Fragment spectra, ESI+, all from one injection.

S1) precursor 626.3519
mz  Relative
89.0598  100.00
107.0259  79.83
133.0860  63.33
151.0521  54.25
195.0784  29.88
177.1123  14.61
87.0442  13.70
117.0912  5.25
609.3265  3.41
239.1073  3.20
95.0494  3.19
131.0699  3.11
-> Ion C26H57ClNO13+, likely [M+NH4]+ of C26H53ClO13; structure open. Class: Organooxygen compounds. It comes off at 6.0 min.
Candidates for C26H53ClO13 [M+NH4]+, with the chance of each: OCCOCCOCCOCCOCCOCCOCCOCCOCCOCCOCCOCCOCCCl, p=0.43; something else, p=0.57
Peak formulas, by exact mass: 195.0784: C8H16ClO3+; 177.1123: C8H17O4+; 151.0521: C6H12ClO2+; 133.0860: C6H13O3+; 117.0912: C6H13O2+; 107.0259: C4H8ClO+; 89.0598: C4H9O2+; 87.0442: C4H7O2+

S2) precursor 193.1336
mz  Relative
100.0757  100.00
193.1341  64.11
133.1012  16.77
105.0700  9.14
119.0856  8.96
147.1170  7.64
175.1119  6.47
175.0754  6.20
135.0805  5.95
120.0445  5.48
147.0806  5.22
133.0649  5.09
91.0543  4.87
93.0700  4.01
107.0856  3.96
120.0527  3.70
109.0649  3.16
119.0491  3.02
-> Ion C11H17N2O+, likely [M+H]+ of C11H16N2O; structure open. It comes off at 6.8 min.
Peak formulas, by exact mass: 193.1341: C11H17N2O+ precursor; 147.0806: C10H11O+; 135.0805: C9H11O+; 133.1012: C10H13+; 133.0649: C9H9O+; 120.0445: C7H6NO+; 119.0856: C9H11+; 105.0700: C8H9+; 100.0757: C5H10NO+; 93.0700: C7H9+; 91.0543: C7H7+

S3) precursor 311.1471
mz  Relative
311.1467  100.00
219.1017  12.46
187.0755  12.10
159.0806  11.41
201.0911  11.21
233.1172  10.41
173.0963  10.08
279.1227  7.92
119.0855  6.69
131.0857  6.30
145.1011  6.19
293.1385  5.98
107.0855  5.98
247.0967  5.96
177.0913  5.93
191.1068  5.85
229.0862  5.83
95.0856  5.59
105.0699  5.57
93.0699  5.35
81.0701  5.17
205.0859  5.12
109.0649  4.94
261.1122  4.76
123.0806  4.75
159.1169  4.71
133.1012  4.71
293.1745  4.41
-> Composition C14H24NaO6+; not identified further. This ion alone may not settle the call. It comes off at 7.2 min.
Peak formulas, by exact mass: 311.1467: C14H24NaO6+ precursor; 233.1172: C14H17O3+; 219.1017: C13H15O3+; 205.0859: C12H13O3+; 201.0911: C13H13O2+; 191.1068: C12H15O2+; 187.0755: C12H11O2+; 177.0913: C11H13O2+; 173.0963: C12H13O+; 159.1169: C12H15+; 159.0806: C11H11O+; 145.1011: C11H13+; 133.1012: C10H13+; 131.0857: C10H11+; 123.0806: C8H11O+; 119.0855: C9H11+; 109.0649: C7H9O+; 107.0855: C8H11+; 105.0699: C8H9+; 95.0856: C7H11+; 93.0699: C7H9+; 81.0701: C6H9+

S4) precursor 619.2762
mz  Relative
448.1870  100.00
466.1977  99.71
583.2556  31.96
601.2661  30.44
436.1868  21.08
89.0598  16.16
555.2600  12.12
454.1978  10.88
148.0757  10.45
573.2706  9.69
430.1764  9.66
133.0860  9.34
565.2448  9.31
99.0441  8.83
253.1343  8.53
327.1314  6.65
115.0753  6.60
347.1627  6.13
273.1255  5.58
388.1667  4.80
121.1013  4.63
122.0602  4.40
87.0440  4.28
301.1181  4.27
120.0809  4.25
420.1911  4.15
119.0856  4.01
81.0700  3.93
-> Ion C33H39N4O8+, likely [M+H]+ of C33H38N4O8; structure open. Class: Tetrapyrroles and derivatives. It comes off at 7.5 min.
Peak formulas, by exact mass: 601.2661: C33H37N4O7+; 583.2556: C33H35N4O6+; 573.2706: C32H37N4O6+; 565.2448: C33H33N4O5+; 555.2600: C32H35N4O5+; 466.1977: C25H28N3O6+; 454.1978: C24H28N3O6+; 448.1870: C25H26N3O5+; 436.1868: C24H26N3O5+; 430.1764: C25H24N3O4+; 420.1911: C24H26N3O4+; 388.1667: C23H22N3O3+; 301.1181: C16H17N2O4+; 253.1343: C16H17N2O+; 148.0757: C9H10NO+; 122.0602: C7H8NO+; 121.1013: C9H13+; 120.0809: C8H10N+; 119.0856: C9H11+; 115.0753: C6H11O2+; 99.0441: C5H7O2+; 87.0440: C4H7O2+

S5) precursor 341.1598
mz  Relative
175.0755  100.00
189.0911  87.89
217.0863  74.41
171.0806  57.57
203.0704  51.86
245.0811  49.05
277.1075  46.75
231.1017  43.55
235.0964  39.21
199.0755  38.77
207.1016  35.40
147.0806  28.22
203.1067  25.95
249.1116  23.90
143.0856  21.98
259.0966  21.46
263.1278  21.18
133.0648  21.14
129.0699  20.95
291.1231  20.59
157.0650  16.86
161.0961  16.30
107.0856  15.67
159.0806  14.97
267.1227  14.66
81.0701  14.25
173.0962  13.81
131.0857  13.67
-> Composition C17H25O7+; not identified further. It comes off at 7.9 min.
Peak formulas, by exact mass: 291.1231: C16H19O5+; 277.1075: C15H17O5+; 267.1227: C14H19O5+; 263.1278: C15H19O4+; 259.0966: C15H15O4+; 249.1116: C14H17O4+; 245.0811: C14H13O4+; 235.0964: C13H15O4+; 231.1017: C14H15O3+; 207.1016: C12H15O3+; 203.1067: C13H15O2+; 189.0911: C12H13O2+; 175.0755: C11H11O2+; 173.0962: C12H13O+; 171.0806: C12H11O+; 161.0961: C11H13O+; 159.0806: C11H11O+; 157.0650: C11H9O+; 147.0806: C10H11O+; 143.0856: C11H11+; 133.0648: C9H9O+; 131.0857: C10H11+; 129.0699: C10H9+; 107.0856: C8H11+; 81.0701: C6H9+

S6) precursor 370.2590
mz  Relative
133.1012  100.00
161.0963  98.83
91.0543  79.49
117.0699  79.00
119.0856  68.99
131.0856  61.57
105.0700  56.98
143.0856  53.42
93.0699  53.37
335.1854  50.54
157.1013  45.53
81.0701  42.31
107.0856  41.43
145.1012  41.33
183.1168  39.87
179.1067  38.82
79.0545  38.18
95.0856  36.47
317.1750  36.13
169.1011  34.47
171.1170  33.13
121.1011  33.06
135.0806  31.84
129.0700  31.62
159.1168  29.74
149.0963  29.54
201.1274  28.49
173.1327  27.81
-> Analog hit: 7-hydroxy-1,4a-dimethyl-9-oxo-7-propan-2-yl-2,3,4,4b,5,6,10,10a-octahydrophenanthrene-1-carboxylic acid | CC(C)C1(O)C=C2C(=O)CC3C(C)(C(=O)O)CCCC3(C)C2CC1 | [M+NH4]+ | delta +18.0106 | +H2O. (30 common, 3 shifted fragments) Ion formula C20H36NO5+. Treat the relationship as a lead only. It comes off at 7.9 min.
Peak formulas, by exact mass: 201.1274: C14H17O+; 183.1168: C14H15+; 173.1327: C13H17+; 171.1170: C13H15+; 169.1011: C13H13+; 161.0963: C11H13O+; 159.1168: C12H15+; 157.1013: C12H13+; 149.0963: C10H13O+; 145.1012: C11H13+; 143.0856: C11H11+; 135.0806: C9H11O+; 133.1012: C10H13+; 131.0856: C10H11+; 129.0700: C10H9+; 121.1011: C9H13+; 119.0856: C9H11+; 117.0699: C9H9+; 107.0856: C8H11+; 105.0700: C8H9+; 95.0856: C7H11+; 93.0699: C7H9+; 91.0543: C7H7+; 81.0701: C6H9+; 79.0545: C6H7+

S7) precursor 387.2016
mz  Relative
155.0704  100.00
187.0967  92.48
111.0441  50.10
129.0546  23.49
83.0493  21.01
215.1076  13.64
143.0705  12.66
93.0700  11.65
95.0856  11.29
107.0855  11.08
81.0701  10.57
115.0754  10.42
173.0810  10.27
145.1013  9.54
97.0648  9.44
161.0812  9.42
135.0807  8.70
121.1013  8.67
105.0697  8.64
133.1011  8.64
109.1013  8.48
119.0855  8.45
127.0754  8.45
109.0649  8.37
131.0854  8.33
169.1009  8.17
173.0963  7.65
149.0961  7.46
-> Ion formula probably C19H31O8+. It comes off at 8.1 min.
Peak formulas, by exact mass: 187.0967: C9H15O4+; 173.0963: C12H13O+; 173.0810: C8H13O4+; 169.1009: C13H13+; 161.0812: C7H13O4+; 155.0704: C8H11O3+; 149.0961: C10H13O+; 145.1013: C11H13+; 143.0705: C7H11O3+; 135.0807: C9H11O+; 133.1011: C10H13+; 131.0854: C10H11+; 129.0546: C6H9O3+; 127.0754: C7H11O2+; 121.1013: C9H13+; 119.0855: C9H11+; 115.0754: C6H11O2+; 111.0441: C6H7O2+; 109.1013: C8H13+; 109.0649: C7H9O+; 107.0855: C8H11+; 105.0697: C8H9+; 97.0648: C6H9O+; 95.0856: C7H11+; 93.0700: C7H9+; 83.0493: C5H7O+; 81.0701: C6H9+

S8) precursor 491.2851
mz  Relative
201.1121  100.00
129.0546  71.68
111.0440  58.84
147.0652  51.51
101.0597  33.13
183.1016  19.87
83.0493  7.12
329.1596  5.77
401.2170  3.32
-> Composition C24H43O10+; not identified further. Class: Carboxylic acids and derivatives. It comes off at 8.2 min.
Peak formulas, by exact mass: 329.1596: C16H25O7+; 201.1121: C10H17O4+; 183.1016: C10H15O3+; 147.0652: C6H11O4+; 129.0546: C6H9O3+; 111.0440: C6H7O2+; 101.0597: C5H9O2+; 83.0493: C5H7O+

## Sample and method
Source given for the study: environmental samples
MS platform: Q Exactive
Study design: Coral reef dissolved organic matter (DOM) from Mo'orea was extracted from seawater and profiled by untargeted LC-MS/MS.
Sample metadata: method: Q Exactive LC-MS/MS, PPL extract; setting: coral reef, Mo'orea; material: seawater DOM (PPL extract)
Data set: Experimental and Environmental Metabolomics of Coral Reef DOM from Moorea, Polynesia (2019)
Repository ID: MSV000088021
